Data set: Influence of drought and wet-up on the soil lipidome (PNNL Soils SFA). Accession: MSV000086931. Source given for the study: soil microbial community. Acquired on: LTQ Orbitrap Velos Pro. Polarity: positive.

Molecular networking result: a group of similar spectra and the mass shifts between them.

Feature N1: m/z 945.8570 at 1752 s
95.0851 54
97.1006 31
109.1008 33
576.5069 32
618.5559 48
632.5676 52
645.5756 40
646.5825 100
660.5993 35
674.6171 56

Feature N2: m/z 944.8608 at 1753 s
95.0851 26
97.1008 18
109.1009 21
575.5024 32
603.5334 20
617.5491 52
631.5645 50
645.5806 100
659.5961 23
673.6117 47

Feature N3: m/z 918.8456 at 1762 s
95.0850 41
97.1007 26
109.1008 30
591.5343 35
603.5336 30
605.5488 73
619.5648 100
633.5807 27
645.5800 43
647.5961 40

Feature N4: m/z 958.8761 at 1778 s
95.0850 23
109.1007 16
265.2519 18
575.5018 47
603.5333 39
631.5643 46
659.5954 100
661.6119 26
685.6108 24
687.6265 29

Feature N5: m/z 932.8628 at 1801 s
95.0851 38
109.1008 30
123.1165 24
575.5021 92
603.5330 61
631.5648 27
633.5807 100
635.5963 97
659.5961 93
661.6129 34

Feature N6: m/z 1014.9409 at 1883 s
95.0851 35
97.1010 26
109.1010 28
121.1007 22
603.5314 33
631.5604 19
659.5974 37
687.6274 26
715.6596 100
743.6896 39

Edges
N4 vs N2: delta m/z 14.0153, +CH2
N2 vs N3: delta m/z 26.0152, +C2H2
N1 vs N2: delta m/z 0.9962, +N -CH
N6 vs N2: delta m/z 70.0801, +C5H10
N4 vs N5: delta m/z 26.0133, +C2H2

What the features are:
N2: [M+NH4]+ of TG 57:3, C60H110O6 (rule-based lipid annotation).
N4: Level 3: TG 58:3 | C61H112O6 | [M+NH4]+.
N3: Level 3: TG 55:2 | C58H108O6 | [M+NH4]+.
N1: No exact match. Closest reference: TG 55:3 ([M+NH4]+ 916.8328), shifted by +29.0265 (+CH3N). Likely C59H109NO6, observed as [M+NH4]+. Treat the relationship as a lead only.
N6: Level 3: TG 62:3 | C65H120O6 | [M+NH4]+.
N5: [M+NH4]+ of TG 56:2, C59H110O6 (rule-based lipid annotation). Only the total of carbons and double bonds is known.
